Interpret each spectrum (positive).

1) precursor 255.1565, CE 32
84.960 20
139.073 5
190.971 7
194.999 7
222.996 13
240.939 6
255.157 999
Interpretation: No confident match or formula. RT 737 s.

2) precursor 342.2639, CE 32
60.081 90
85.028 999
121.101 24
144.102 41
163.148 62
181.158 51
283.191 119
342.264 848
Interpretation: Level 3: CAR 12:1 | C19H35NO4 | [M+H]+. RT 721 s.
Peak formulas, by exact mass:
  m/z 60.081 C3H10N+
  m/z 85.028 C4H5O2+
  m/z 144.102 C7H14NO2+ loss of C12H22O2
  m/z 163.148 C12H19+ loss of C7H17NO4
  m/z 181.158 C12H21O+ loss of C7H15NO3
  m/z 283.191 C16H27O4+ loss of C3H9N
  m/z 342.264 precursor

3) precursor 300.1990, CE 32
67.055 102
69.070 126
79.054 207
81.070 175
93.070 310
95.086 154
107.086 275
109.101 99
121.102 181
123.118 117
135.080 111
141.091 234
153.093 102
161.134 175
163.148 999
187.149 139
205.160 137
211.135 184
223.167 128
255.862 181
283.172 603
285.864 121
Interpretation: The ion is C16H30NO2S+. RT 736 s.
Peak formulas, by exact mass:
  m/z 67.055 C5H7+
  m/z 69.070 C5H9+
  m/z 79.054 C6H7+
  m/z 81.070 C6H9+
  m/z 93.070 C7H9+
  m/z 95.086 C7H11+
  m/z 107.086 C8H11+ loss of C8H19NO2S
  m/z 109.101 C8H13+ loss of C8H17NO2S
  m/z 121.102 C9H13+ loss of C7H17NO2S
  m/z 123.118 C9H15+ loss of C7H15NO2S
  m/z 135.080 C9H11O+ loss of C7H19NOS
  m/z 141.091 C8H13O2+ loss of C8H17NS
  m/z 163.148 C12H19+ loss of C4H11NO2S
  m/z 283.172 C16H27O2S+ loss of NH3

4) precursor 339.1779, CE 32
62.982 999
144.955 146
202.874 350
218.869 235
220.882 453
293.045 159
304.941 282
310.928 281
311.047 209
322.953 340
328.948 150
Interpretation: Unknown. RT 759 s.

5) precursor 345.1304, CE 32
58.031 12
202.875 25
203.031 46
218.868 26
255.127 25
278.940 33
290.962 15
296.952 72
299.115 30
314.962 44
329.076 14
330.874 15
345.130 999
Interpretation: Unassigned. RT 731 s.

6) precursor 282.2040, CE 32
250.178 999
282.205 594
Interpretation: Unassigned. RT 726 s.

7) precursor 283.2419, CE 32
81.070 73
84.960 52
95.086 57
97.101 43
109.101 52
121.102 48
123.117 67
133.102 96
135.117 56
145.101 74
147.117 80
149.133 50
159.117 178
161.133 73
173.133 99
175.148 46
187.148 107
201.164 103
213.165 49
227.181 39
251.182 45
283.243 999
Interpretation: The ion is C21H31+. RT 762 s.
Peak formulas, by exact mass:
  m/z 81.070 C6H9+
  m/z 95.086 C7H11+ loss of C14H20
  m/z 97.101 C7H13+ loss of C14H18
  m/z 109.101 C8H13+ loss of C13H18
  m/z 121.102 C9H13+ loss of C12H18
  m/z 123.117 C9H15+ loss of C12H16
  m/z 133.102 C10H13+ loss of C11H18
  m/z 135.117 C10H15+ loss of C11H16
  m/z 145.101 C11H13+ loss of C10H18
  m/z 147.117 C11H15+ loss of C10H16
  m/z 149.133 C11H17+ loss of C10H14
  m/z 159.117 C12H15+ loss of C9H16
  m/z 161.133 C12H17+ loss of C9H14
  m/z 173.133 C13H17+ loss of C8H14
  m/z 175.148 C13H19+ loss of C8H12
  m/z 187.148 C14H19+ loss of C7H12
  m/z 201.164 C15H21+ loss of C6H10
  m/z 213.165 C16H21+ loss of C5H10
  m/z 283.243 precursor
Structure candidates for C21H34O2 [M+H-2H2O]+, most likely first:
  C=CC1CCC2C3C(O)CC4CC(O)CCC4(C)C3CCC12C (0.16)
  C=CC1CCC2C3CCC4CC(O)CCC4(C)C3CC(O)C12C (0.09)
  something else (0.75)

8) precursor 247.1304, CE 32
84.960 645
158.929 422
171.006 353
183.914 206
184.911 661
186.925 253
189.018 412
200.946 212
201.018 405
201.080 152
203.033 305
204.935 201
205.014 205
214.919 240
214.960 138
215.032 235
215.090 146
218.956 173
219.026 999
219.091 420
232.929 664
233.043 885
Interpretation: No annotation. RT 731 s.

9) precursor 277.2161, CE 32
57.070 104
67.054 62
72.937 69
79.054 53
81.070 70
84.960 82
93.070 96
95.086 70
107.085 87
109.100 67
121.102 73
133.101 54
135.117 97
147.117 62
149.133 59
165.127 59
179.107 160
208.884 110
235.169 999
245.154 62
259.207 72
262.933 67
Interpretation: The ion is C18H29O2+. RT 760 s.
Peak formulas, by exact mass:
  m/z 57.070 C4H9+
  m/z 67.054 C5H7+
  m/z 79.054 C6H7+ loss of C12H22O2
  m/z 81.070 C6H9+ loss of C12H20O2
  m/z 93.070 C7H9+ loss of C11H20O2
  m/z 95.086 C7H11+ loss of C11H18O2
  m/z 107.085 C8H11+ loss of C10H18O2
  m/z 109.100 C8H13+ loss of C10H16O2
  m/z 121.102 C9H13+ loss of C9H16O2
  m/z 133.101 C10H13+ loss of C8H16O2
  m/z 135.117 C10H15+ loss of C8H14O2
  m/z 147.117 C11H15+ loss of C7H14O2
  m/z 149.133 C11H17+ loss of C7H12O2
  m/z 165.127 C11H17O+ loss of C7H12O
  m/z 179.107 C11H15O2+ loss of C7H14
  m/z 235.169 C15H23O2+ loss of C3H6

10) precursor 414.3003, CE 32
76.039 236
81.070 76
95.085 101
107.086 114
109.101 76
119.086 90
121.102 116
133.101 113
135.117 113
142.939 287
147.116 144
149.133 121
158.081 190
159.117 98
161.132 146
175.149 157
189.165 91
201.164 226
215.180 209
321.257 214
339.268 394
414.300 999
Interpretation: The ion is C26H40NO3+. RT 762 s.
Peak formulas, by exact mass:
  m/z 76.039 C2H6NO2+
  m/z 81.070 C6H9+
  m/z 95.085 C7H11+
  m/z 107.086 C8H11+
  m/z 109.101 C8H13+
  m/z 119.086 C9H11+
  m/z 121.102 C9H13+
  m/z 133.101 C10H13+
  m/z 135.117 C10H15+
  m/z 147.116 C11H15+
  m/z 149.133 C11H17+
  m/z 158.081 C7H12NO3+
  m/z 159.117 C12H15+
  m/z 161.132 C12H17+
  m/z 175.149 C13H19+
  m/z 189.165 C14H21+
  m/z 201.164 C15H21+
  m/z 215.180 C16H23+ loss of C10H17NO3
  m/z 321.257 C24H33+ loss of C2H7NO3
  m/z 339.268 C24H35O+ loss of C2H5NO2
  m/z 414.300 precursor

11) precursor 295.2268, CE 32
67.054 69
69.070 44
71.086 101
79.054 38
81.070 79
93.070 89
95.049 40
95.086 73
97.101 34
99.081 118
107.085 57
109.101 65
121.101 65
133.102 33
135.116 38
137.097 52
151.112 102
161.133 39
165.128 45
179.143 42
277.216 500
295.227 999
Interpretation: The ion is C18H31O3+. Likely class: Fatty Acyls. RT 754 s.
Peak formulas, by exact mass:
  m/z 67.054 C5H7+
  m/z 69.070 C5H9+
  m/z 71.086 C5H11+
  m/z 79.054 C6H7+
  m/z 81.070 C6H9+
  m/z 93.070 C7H9+
  m/z 95.049 C6H7O+
  m/z 95.086 C7H11+
  m/z 97.101 C7H13+ loss of C11H18O3
  m/z 99.081 C6H11O+ loss of C12H20O2
  m/z 107.085 C8H11+ loss of C10H20O3
  m/z 109.101 C8H13+ loss of C10H18O3
  m/z 121.101 C9H13+ loss of C9H18O3
  m/z 133.102 C10H13+ loss of C8H18O3
  m/z 135.116 C10H15+ loss of C8H16O3
  m/z 137.097 C9H13O+ loss of C9H18O2
  m/z 151.112 C10H15O+ loss of C8H16O2
  m/z 161.133 C12H17+ loss of C6H14O3
  m/z 165.128 C11H17O+ loss of C7H14O2
  m/z 179.143 C12H19O+ loss of C6H12O2
  m/z 277.216 C18H29O2+ loss of H2O
  m/z 295.227 precursor

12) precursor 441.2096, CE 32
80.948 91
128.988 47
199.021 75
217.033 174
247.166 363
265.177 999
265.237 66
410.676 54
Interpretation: C20H34NaO9+; most likely C20H34O9 as [M+Na]+. No structure assigned. RT 758 s.
Peak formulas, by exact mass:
  m/z 199.021 C6H8NaO6+
  m/z 247.166 C14H24NaO2+ loss of C6H10O7
  m/z 265.177 C14H26NaO3+ loss of C6H8O6

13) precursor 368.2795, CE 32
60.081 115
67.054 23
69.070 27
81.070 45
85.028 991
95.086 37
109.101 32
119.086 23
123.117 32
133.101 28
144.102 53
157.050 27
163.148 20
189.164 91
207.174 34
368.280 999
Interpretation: The ion is C21H38NO4+. RT 756 s.
Peak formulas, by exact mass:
  m/z 60.081 C3H10N+
  m/z 81.070 C6H9+
  m/z 85.028 C4H5O2+
  m/z 144.102 C7H14NO2+
  m/z 189.164 C14H21+ loss of C7H17NO4
  m/z 368.280 precursor

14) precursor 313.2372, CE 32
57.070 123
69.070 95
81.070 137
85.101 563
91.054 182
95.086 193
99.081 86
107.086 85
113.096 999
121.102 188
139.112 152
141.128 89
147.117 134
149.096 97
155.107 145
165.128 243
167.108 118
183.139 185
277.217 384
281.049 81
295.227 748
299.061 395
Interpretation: The ion is C18H33O4+. RT 760 s.
Peak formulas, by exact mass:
  m/z 57.070 C4H9+
  m/z 69.070 C5H9+
  m/z 81.070 C6H9+
  m/z 85.101 C6H13+
  m/z 91.054 C7H7+
  m/z 95.086 C7H11+
  m/z 99.081 C6H11O+
  m/z 107.086 C8H11+
  m/z 113.096 C7H13O+
  m/z 121.102 C9H13+ loss of C9H20O4
  m/z 139.112 C9H15O+ loss of C9H18O3
  m/z 141.128 C9H17O+ loss of C9H16O3
  m/z 147.117 C11H15+ loss of C7H18O4
  m/z 149.096 C10H13O+ loss of C8H20O3
  m/z 155.107 C9H15O2+ loss of C9H18O2
  m/z 165.128 C11H17O+ loss of C7H16O3
  m/z 183.139 C11H19O2+ loss of C7H14O2
  m/z 277.217 C18H29O2+ loss of 2 H2O
  m/z 295.227 C18H31O3+ loss of H2O

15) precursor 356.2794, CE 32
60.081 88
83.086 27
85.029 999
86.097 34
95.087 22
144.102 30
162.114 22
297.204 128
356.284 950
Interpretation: Lipid: CAR 13:1 (C20H37NO4, [M+H]+). RT 756 s.
Peak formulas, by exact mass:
  m/z 60.081 C3H10N+
  m/z 85.029 C4H5O2+
  m/z 356.284 precursor

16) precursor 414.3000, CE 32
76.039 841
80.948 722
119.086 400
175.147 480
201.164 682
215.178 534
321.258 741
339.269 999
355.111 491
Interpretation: The ion is C26H40NO3+. RT 728 s.
Peak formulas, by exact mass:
  m/z 76.039 C2H6NO2+
  m/z 119.086 C9H11+
  m/z 175.147 C13H19+
  m/z 201.164 C15H21+
  m/z 321.258 C24H33+ loss of C2H7NO3
  m/z 339.269 C24H35O+ loss of C2H5NO2
Structure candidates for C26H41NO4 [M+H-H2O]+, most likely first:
  CC(CCC(=O)NCC(=O)O)C1CCC2C3CC=C4CC(O)CCC4(C)C3CCC12C (0.30)
  CC(CCC(=O)NCC(=O)O)C1CCC2C3CCC4CC(=O)CCC4(C)C3CCC12C (in silico) (0.09)
  something else (0.61)

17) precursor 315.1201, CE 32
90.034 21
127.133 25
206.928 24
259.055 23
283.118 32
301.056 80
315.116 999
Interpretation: Unassigned. RT 754 s.

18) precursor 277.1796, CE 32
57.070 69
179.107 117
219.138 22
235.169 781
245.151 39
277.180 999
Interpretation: The ion is C17H25O3+. RT 757 s.
Peak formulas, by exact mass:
  m/z 57.070 C4H9+
  m/z 179.107 C11H15O2+ loss of C6H10O
  m/z 235.169 C15H23O2+ loss of C2H2O
  m/z 277.180 precursor

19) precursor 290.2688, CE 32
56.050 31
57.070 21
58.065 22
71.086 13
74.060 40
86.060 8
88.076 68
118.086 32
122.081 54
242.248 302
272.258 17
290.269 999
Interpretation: The ion is C16H36NO3+. RT 738 s.
Peak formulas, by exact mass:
  m/z 56.050 C3H6N+
  m/z 57.070 C4H9+
  m/z 58.065 C3H8N+
  m/z 71.086 C5H11+
  m/z 74.060 C3H8NO+
  m/z 88.076 C4H10NO+
  m/z 118.086 C5H12NO2+ loss of C11H24O
  m/z 122.081 C4H12NO3+ loss of C12H24
  m/z 242.248 C15H32NO+ loss of CH4O2
  m/z 272.258 C16H34NO2+ loss of H2O
  m/z 290.269 precursor

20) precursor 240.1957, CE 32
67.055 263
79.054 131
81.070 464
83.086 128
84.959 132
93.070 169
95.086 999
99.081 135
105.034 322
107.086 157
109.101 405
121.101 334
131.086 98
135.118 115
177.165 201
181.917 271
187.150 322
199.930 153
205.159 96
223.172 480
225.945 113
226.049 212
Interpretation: The ion is C14H26NO2+. RT 730 s.
Peak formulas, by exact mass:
  m/z 67.055 C5H7+ loss of C9H19NO2
  m/z 79.054 C6H7+ loss of C8H19NO2
  m/z 81.070 C6H9+ loss of C8H17NO2
  m/z 83.086 C6H11+ loss of C8H15NO2
  m/z 93.070 C7H9+ loss of C7H17NO2
  m/z 95.086 C7H11+ loss of C7H15NO2
  m/z 99.081 C6H11O+ loss of C8H15NO
  m/z 105.034 C7H5O+ loss of C7H21NO
  m/z 107.086 C8H11+ loss of C6H15NO2
  m/z 109.101 C8H13+ loss of C6H13NO2
  m/z 121.101 C9H13+ loss of C5H13NO2
  m/z 131.086 C10H11+ loss of C4H15NO2
  m/z 205.159 C14H21O+ loss of H2O + NH3

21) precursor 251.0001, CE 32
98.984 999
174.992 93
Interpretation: C6H14Cl2O4P+; most likely C6H13Cl2O4P as [M+H]+. No structure assigned. RT 744 s.
Structure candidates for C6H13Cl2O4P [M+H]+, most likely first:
  Bis-(1-chloro-2-propyl) phosphate, CC(CCl)OP(=O)(O)OC(C)CCl (0.48)
  something else (0.52)

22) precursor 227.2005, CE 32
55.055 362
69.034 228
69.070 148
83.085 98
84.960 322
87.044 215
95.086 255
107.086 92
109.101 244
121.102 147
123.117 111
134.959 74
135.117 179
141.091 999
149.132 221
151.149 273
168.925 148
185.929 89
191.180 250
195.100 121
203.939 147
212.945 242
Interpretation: C14H27O2+; most likely C14H26O2 as [M+H]+. No structure assigned. RT 763 s.
Peak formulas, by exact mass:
  m/z 55.055 C4H7+ loss of C10H20O2
  m/z 69.034 C4H5O+ loss of C10H22O
  m/z 69.070 C5H9+ loss of C9H18O2
  m/z 83.085 C6H11+ loss of C8H16O2
  m/z 87.044 C4H7O2+ loss of C10H20
  m/z 95.086 C7H11+ loss of C7H16O2
  m/z 107.086 C8H11+ loss of C6H16O2
  m/z 109.101 C8H13+ loss of C6H14O2
  m/z 121.102 C9H13+ loss of C5H14O2
  m/z 123.117 C9H15+ loss of C5H12O2
  m/z 141.091 C8H13O2+ loss of C6H14
  m/z 149.132 C11H17+ loss of C3H10O2
  m/z 151.149 C11H19+ loss of C3H8O2
  m/z 191.180 C14H23+ loss of 2 H2O

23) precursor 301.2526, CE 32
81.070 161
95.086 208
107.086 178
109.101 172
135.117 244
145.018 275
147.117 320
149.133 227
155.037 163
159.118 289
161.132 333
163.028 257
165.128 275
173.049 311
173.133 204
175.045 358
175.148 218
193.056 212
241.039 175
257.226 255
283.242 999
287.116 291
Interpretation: The ion is C21H33O+. RT 764 s.
Peak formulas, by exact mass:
  m/z 81.070 C6H9+
  m/z 95.086 C7H11+
  m/z 107.086 C8H11+ loss of C13H22O
  m/z 109.101 C8H13+ loss of C13H20O
  m/z 135.117 C10H15+ loss of C11H18O
  m/z 147.117 C11H15+ loss of C10H18O
  m/z 149.133 C11H17+ loss of C10H16O
  m/z 159.118 C12H15+ loss of C9H18O
  m/z 161.132 C12H17+ loss of C9H16O
  m/z 165.128 C11H17O+ loss of C10H16
  m/z 173.133 C13H17+ loss of C8H16O
  m/z 175.148 C13H19+ loss of C8H14O
  m/z 257.226 C19H29+ loss of C2H4O
  m/z 283.242 C21H31+ loss of H2O
Structure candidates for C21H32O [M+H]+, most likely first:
  CC12CCCCC1=CCC1C2CCC2(C)C(CC=O)CCC12 (0.07)
  CC(O)C1CCC2C3=CC=C4CCCCC4(C)C3CCC21C (0.06)
  something else (0.87)

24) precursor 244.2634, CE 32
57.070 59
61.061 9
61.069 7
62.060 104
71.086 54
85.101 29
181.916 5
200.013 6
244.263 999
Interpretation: The ion is C15H34NO+. RT 758 s.
Peak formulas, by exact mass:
  m/z 57.070 C4H9+ loss of C11H25NO
  m/z 62.060 C2H8NO+ loss of C13H26
  m/z 71.086 C5H11+ loss of C10H23NO
  m/z 85.101 C6H13+ loss of C9H21NO
  m/z 244.263 precursor

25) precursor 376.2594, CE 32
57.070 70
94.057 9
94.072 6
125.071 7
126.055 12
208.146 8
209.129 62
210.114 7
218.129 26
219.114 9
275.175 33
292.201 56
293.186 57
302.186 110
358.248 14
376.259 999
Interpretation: The ion is C21H34N3O3+. RT 746 s.
Peak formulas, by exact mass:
  m/z 57.070 C4H9+
  m/z 125.071 C6H9N2O+
  m/z 126.055 C6H8NO2+
  m/z 209.129 C11H17N2O2+ loss of C10H17NO
  m/z 218.129 C12H16N3O+ loss of C9H18O2
  m/z 275.175 C16H23N2O2+ loss of C5H11NO
  m/z 292.201 C16H26N3O2+ loss of C5H8O
  m/z 293.186 C16H25N2O3+ loss of C5H9N
  m/z 302.186 C17H24N3O2+ loss of C4H10O
  m/z 358.248 C21H32N3O2+ loss of H2O
  m/z 376.259 precursor

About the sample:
Species: Homo sapiens
MS platform: Thermo Q Exactive HF-X Orbitrap
Sample: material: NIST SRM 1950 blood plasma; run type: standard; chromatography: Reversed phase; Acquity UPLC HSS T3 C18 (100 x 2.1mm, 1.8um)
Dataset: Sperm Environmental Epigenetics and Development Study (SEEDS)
